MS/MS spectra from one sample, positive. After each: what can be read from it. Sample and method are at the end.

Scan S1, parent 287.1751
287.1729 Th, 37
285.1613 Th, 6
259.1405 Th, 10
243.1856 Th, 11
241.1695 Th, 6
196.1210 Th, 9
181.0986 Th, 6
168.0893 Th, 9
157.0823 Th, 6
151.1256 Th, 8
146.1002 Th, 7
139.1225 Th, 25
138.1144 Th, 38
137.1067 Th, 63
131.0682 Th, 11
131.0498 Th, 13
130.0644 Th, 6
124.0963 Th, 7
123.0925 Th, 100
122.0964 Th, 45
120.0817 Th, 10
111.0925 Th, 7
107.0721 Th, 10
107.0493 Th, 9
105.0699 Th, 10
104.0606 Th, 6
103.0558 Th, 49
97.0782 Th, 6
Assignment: Ion C17H23N2O2+, likely [M+H]+ of C17H22N2O2; structure open. Estimated probability 0.94. Retention time: 3.1 min.
Peak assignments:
  m/z 287.1729 precursor
  m/z 243.1856 C16H23N2+ loss of CO2
  m/z 241.1695 C16H21N2+ loss of CH2O2
  m/z 181.0986 C9H13N2O2+ loss of C8H10
  m/z 139.1225 C8H15N2+ loss of C9H8O2
  m/z 137.1067 C8H13N2+ loss of C9H10O2
  m/z 131.0498 C9H7O+ loss of C8H16N2O
  m/z 130.0644 C9H8N+ loss of C8H15NO2
  m/z 123.0925 C7H11N2+ loss of C10H12O2
  m/z 122.0964 C8H12N+ loss of C9H11NO2
  m/z 120.0817 C8H10N+ loss of C9H13NO2
  m/z 111.0925 C6H11N2+ loss of C11H12O2
  m/z 107.0493 C7H7O+ loss of C10H16N2O
  m/z 105.0699 C8H9+ loss of C9H14N2O2
  m/z 103.0558 C8H7+ loss of C9H16N2O2

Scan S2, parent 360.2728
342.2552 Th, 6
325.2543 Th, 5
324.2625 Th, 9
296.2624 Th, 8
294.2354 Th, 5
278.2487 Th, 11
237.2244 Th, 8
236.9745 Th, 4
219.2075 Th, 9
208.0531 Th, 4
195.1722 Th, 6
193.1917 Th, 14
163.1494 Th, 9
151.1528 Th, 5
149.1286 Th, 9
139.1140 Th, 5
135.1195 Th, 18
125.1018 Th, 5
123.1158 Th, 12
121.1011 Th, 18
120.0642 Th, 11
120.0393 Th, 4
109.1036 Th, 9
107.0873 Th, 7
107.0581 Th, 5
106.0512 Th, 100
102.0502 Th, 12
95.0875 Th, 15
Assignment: The ion is C19H38NO5+. Estimated probability 0.91. Retention time: 4.9 min.
Peak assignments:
  m/z 278.2487 C18H32NO+ loss of CH6O4
  m/z 163.1494 C12H19+ loss of C7H19NO5
  m/z 123.1158 C9H15+
  m/z 121.1011 C9H13+
  m/z 106.0512 C3H8NO3+

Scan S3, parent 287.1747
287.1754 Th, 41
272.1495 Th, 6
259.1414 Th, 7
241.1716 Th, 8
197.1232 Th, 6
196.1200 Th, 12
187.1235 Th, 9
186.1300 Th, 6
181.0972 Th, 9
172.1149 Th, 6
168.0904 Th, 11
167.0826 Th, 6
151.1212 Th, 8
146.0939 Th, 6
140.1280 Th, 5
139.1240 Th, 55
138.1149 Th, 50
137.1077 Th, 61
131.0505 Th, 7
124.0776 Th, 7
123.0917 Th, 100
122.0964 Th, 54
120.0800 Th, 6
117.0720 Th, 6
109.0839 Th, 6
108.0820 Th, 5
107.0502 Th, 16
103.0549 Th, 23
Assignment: Ion C17H23N2O2+, likely [M+H]+ of C17H22N2O2; structure open. Estimated probability 0.83. Retention time: 3.7 min.
Peak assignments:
  m/z 287.1754 precursor
  m/z 241.1716 C16H21N2+ loss of CH2O2
  m/z 187.1235 C12H15N2+ loss of C5H8O2
  m/z 181.0972 C9H13N2O2+ loss of C8H10
  m/z 167.0826 C8H11N2O2+ loss of C9H12
  m/z 139.1240 C8H15N2+ loss of C9H8O2
  m/z 137.1077 C8H13N2+ loss of C9H10O2
  m/z 131.0505 C9H7O+ loss of C8H16N2O
  m/z 123.0917 C7H11N2+ loss of C10H12O2
  m/z 122.0964 C8H12N+ loss of C9H11NO2
  m/z 120.0800 C8H10N+ loss of C9H13NO2
  m/z 108.0820 C7H10N+ loss of C10H13NO2
  m/z 107.0502 C7H7O+ loss of C10H16N2O
  m/z 103.0549 C8H7+ loss of C9H16N2O2

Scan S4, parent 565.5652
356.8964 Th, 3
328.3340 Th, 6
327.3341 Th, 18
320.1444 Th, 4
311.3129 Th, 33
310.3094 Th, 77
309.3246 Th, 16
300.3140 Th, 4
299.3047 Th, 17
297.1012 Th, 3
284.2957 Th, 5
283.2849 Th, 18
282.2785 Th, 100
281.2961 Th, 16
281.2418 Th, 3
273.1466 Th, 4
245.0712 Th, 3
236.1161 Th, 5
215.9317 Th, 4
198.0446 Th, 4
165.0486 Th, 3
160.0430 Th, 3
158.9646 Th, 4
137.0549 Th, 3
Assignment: Ion C36H73N2O2+, likely [M+H]+ of C36H72N2O2; structure open. Class: Fatty Acyls. Estimated probability 0.96. Retention time: 11.5 min.
Peak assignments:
  m/z 310.3094 C20H40NO+
  m/z 309.3246 C20H41N2+
  m/z 299.3047 C18H39N2O+
  m/z 284.2957 C18H38NO+
  m/z 282.2785 C18H36NO+
  m/z 281.2961 C18H37N2+
Ranked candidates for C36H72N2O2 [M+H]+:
  N-[2-(hexadecanoylamino)ethyl]octadecanamide, CCCCCCCCCCCCCCCCCC(=O)NCCNC(=O)CCCCCCCCCCCCCCC, p=57%
  not listed, p=43%

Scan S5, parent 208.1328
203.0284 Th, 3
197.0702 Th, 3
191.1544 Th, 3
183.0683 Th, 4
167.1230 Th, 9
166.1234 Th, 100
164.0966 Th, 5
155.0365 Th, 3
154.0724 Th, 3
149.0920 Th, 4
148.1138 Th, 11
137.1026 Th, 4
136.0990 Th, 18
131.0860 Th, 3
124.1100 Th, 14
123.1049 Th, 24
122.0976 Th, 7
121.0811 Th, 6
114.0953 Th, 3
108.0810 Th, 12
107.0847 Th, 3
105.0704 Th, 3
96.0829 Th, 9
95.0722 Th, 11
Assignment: The ion is C12H18NO2+. Estimated probability 1.00. Retention time: 4.2 min.
Peak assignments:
  m/z 166.1234 C10H16NO+ loss of C2H2O
  m/z 148.1138 C10H14N+ loss of C2H4O2
  m/z 122.0976 C8H12N+ loss of C4H6O2
  m/z 108.0810 C7H10N+ loss of C5H8O2

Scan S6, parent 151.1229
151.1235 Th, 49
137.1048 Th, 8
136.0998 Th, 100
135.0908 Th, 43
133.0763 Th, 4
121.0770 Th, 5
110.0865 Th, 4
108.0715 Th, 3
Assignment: The ion is C9H15N2+. Class: Diazines. Estimated probability 1.00. Retention time: 2.8 min.
Peak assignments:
  m/z 151.1235 precursor
  m/z 135.0908 C8H11N2+ loss of CH4
  m/z 121.0770 C7H9N2+ loss of C2H6

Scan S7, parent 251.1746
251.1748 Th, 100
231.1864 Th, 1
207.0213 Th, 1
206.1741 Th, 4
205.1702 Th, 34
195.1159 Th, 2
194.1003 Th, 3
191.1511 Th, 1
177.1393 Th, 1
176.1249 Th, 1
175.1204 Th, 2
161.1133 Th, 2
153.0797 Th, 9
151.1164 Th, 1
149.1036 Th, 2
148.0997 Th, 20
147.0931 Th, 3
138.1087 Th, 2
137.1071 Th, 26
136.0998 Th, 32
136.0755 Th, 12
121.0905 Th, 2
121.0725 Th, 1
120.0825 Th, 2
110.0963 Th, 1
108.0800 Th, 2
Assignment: Ion C14H23N2O2+, likely [M+H]+ of C14H22N2O2; structure open. Estimated probability 0.98. Retention time: 3.3 min.
Peak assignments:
  m/z 251.1748 precursor
  m/z 205.1702 C13H21N2+ loss of CH2O2
  m/z 177.1393 C11H17N2+ loss of C3H6O2
  m/z 147.0931 C9H11N2+ loss of C5H12O2
  m/z 137.1071 C8H13N2+ loss of C6H10O2
  m/z 136.0755 C8H10NO+ loss of C6H13NO
  m/z 120.0825 C8H10N+ loss of C6H13NO2
  m/z 110.0963 C7H12N+ loss of C7H11NO2
  m/z 108.0800 C7H10N+ loss of C7H13NO2

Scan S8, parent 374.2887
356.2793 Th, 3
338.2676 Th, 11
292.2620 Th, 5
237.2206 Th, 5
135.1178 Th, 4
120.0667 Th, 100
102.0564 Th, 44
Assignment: Ion C20H40NO5+, likely [M+H]+ of C20H39NO5; structure open. Class: Carboxylic acids and derivatives. Estimated probability 0.99. Retention time: 5.1 min.
Peak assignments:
  m/z 338.2676 C20H36NO3+ loss of 2 H2O
  m/z 292.2620 C19H34NO+ loss of CH6O4
  m/z 237.2206 C16H29O+ loss of C4H11NO4
  m/z 135.1178 C10H15+
  m/z 120.0667 C4H10NO3+
  m/z 102.0564 C4H8NO2+

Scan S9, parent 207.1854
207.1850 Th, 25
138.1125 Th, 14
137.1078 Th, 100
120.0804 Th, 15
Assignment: Ion C13H23N2+, likely [M+H]+ of C13H22N2; structure open. Estimated probability 0.98. Retention time: 2.5 min.
Peak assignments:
  m/z 207.1850 precursor
  m/z 137.1078 C8H13N2+ loss of C5H10
  m/z 120.0804 C8H10N+ loss of C5H13N

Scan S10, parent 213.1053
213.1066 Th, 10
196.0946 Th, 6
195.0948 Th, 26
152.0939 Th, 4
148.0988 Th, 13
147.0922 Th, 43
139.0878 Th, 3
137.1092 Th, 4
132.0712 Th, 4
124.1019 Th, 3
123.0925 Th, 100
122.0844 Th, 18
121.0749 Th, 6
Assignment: Ion C10H17N2OS+, likely [M+H]+ of C10H16N2OS; structure open. Class: Diazines. Estimated probability 0.95. Retention time: 3.0 min.
Peak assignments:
  m/z 213.1066 precursor
  m/z 195.0948 C10H15N2S+ loss of H2O
  m/z 147.0922 C9H11N2+ loss of CH6OS
  m/z 123.0925 C7H11N2+ loss of C3H6OS
  m/z 121.0749 C7H9N2+ loss of C3H8OS

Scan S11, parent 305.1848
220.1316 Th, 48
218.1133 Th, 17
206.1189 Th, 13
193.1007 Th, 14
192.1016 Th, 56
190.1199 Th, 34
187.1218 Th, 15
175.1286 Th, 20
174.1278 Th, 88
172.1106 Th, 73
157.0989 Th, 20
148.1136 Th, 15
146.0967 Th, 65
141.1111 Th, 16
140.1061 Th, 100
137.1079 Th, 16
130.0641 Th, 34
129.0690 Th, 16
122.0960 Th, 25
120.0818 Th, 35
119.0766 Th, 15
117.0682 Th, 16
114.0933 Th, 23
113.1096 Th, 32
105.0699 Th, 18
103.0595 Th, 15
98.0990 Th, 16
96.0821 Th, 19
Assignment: Ion C17H25N2O3+; neutral C17H24N2O3, RDBE 7; structure open. Retention time: 2.9 min.
Peak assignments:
  m/z 206.1189 C12H16NO2+ loss of C5H9NO
  m/z 193.1007 C15H13+ loss of C2H12N2O3
  m/z 192.1016 C11H14NO2+ loss of C6H11NO
  m/z 187.1218 C12H15N2+ loss of C5H10O3
  m/z 174.1278 C12H16N+ loss of C5H9NO3
  m/z 157.0989 C7H13N2O2+ loss of C10H12O
  m/z 148.1136 C10H14N+ loss of C7H11NO3
  m/z 146.0967 C10H12N+ loss of C7H13NO3
  m/z 140.1061 C8H14NO+ loss of C9H11NO2
  m/z 137.1079 C8H13N2+ loss of C9H12O3
  m/z 130.0641 C9H8N+ loss of C8H17NO3
  m/z 129.0690 C10H9+ loss of C7H16N2O3
  m/z 122.0960 C8H12N+ loss of C9H13NO3
  m/z 120.0818 C8H10N+ loss of C9H15NO3
  m/z 105.0699 C8H9+
  m/z 96.0821 C6H10N+

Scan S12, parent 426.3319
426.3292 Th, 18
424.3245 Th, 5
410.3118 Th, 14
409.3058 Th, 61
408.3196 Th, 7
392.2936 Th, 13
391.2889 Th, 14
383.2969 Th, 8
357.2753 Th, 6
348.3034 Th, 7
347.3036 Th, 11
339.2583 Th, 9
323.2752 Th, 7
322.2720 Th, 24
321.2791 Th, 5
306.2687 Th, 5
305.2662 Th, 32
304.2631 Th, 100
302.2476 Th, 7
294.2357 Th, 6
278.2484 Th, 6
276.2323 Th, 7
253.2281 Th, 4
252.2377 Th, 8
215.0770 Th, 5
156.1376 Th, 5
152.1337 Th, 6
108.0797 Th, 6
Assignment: Ion formula probably C23H44N3O4+. Estimated probability 0.60. Retention time: 3.9 min.
Peak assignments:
  m/z 409.3058 C23H41N2O4+ loss of NH3
  m/z 408.3196 C23H42N3O3+ loss of H2O
  m/z 392.2936 C22H38N3O3+ loss of CH6O
  m/z 357.2753 C19H37N2O4+ loss of C4H7N
  m/z 348.3034 C21H38N3O+ loss of C2H6O3
  m/z 321.2791 C21H37O2+ loss of C2H7N3O2
  m/z 302.2476 C20H32NO+ loss of C3H12N2O3
  m/z 278.2484 C18H32NO+ loss of C5H12N2O3
  m/z 276.2323 C18H30NO+ loss of C5H14N2O3
  m/z 253.2281 C15H29N2O+ loss of C8H15NO3
  m/z 156.1376 C9H18NO+
  m/z 108.0797 C7H10N+

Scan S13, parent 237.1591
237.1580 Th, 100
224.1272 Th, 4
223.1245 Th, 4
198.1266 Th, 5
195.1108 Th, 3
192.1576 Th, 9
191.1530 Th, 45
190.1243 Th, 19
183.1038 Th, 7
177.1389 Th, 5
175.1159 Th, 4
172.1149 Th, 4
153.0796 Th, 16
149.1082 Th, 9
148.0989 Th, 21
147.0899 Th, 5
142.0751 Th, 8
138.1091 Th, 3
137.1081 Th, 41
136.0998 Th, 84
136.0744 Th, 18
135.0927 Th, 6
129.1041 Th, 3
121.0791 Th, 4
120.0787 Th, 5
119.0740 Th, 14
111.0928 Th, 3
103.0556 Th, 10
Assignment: Ion C13H21N2O2+, likely [M+H]+ of C13H20N2O2; structure open. Class: Carboxylic acids and derivatives. Estimated probability 0.98. Retention time: 2.9 min.
Peak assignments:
  m/z 237.1580 precursor
  m/z 190.1243 C12H16NO+ loss of CH5NO
  m/z 177.1389 C11H17N2+ loss of C2H4O2
  m/z 149.1082 C9H13N2+ loss of C4H8O2
  m/z 137.1081 C8H13N2+ loss of C5H8O2
  m/z 135.0927 C8H11N2+ loss of C5H10O2
  m/z 103.0556 C8H7+ loss of C5H14N2O2

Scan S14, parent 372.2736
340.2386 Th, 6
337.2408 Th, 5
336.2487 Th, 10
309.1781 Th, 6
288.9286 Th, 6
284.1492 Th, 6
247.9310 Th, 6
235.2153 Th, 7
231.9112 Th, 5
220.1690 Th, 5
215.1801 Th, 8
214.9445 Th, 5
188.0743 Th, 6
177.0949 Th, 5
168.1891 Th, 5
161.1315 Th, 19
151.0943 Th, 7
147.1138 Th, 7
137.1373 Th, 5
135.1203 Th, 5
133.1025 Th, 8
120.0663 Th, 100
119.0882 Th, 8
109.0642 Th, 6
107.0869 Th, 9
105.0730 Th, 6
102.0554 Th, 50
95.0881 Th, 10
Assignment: Ion C20H38NO5+, likely [M+H]+ of C20H37NO5; structure open. Class: Carboxylic acids and derivatives. Estimated probability 0.92. Retention time: 4.1 min.
Peak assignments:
  m/z 337.2408 C20H33O4+ loss of H2O + NH3
  m/z 161.1315 C12H17+
  m/z 133.1025 C10H13+
  m/z 120.0663 C4H10NO3+
  m/z 109.0642 C7H9O+
  m/z 107.0869 C8H11+
  m/z 102.0554 C4H8NO2+
Ranked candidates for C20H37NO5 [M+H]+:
  CCCCCCCCC(=O)CCCCCCC(=O)NC(C(=O)O)C(C)O (in silico), p=11%
  not listed, p=89%

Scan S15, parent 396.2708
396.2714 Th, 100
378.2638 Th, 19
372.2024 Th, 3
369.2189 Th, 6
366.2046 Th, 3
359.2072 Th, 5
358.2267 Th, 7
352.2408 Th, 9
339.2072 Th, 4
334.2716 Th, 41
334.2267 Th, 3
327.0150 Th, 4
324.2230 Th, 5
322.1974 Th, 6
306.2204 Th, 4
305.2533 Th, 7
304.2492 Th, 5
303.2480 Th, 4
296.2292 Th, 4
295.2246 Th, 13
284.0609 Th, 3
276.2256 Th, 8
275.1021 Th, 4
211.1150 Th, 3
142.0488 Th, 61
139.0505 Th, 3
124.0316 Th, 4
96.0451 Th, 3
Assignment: The ion is C20H39NNaO5+. Class: Carboxylic acids and derivatives. Estimated probability 0.98. Retention time: 5.2 min.
Peak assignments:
  m/z 396.2714 precursor
  m/z 378.2638 C20H37NNaO4+ loss of H2O
  m/z 334.2716 C19H37NNaO2+ loss of CH2O3
  m/z 322.1974 C16H29NNaO4+ loss of C4H10O
  m/z 304.2492 C16H34NO4+ loss of C4H5NaO
  m/z 295.2246 C16H32NaO3+ loss of C4H7NO2
  m/z 96.0451 C5H6NO+

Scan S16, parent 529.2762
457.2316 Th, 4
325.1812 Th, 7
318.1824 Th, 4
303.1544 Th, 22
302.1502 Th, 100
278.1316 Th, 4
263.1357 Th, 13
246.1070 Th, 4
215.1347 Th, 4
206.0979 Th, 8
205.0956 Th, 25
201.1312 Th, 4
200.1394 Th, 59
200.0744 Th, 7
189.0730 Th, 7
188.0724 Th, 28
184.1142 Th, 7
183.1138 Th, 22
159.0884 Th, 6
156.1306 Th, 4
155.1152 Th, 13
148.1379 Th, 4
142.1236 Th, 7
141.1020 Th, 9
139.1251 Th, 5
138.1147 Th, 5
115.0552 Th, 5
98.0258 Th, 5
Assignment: Ion C26H37N6O6+, likely [M+H]+ of C26H36N6O6; structure open. Estimated probability 0.95. Retention time: 3.4 min.
Peak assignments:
  m/z 318.1824 C17H24N3O3+
  m/z 302.1502 C16H20N3O3+
  m/z 263.1357 C9H19N4O5+
  m/z 200.1394 C9H18N3O2+
  m/z 188.0724 C11H10NO2+
  m/z 183.1138 C9H15N2O2+
  m/z 159.0884 C5H11N4O2+
  m/z 142.1236 C8H16NO+
  m/z 141.1020 C7H13N2O+
  m/z 115.0552 C9H7+
Ranked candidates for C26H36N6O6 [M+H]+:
  CCC(C)C(NC(=O)C(N)CC(N)=O)C(=O)N1CCCC1C(=O)NC(Cc1c[nH]c2ccccc12)C(=O)O (in silico), p=14%
  CC(C)CC(NC(=O)C(N)CC(N)=O)C(=O)N1CCCC1C(=O)NC(Cc1c[nH]c2ccccc12)C(=O)O (in silico), p=4%
  not listed, p=82%

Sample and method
Sample origin: Bacillus subtilis
Acquired on: maXis
Strain: EA-CB0015
Genotype: morphotype S
Title: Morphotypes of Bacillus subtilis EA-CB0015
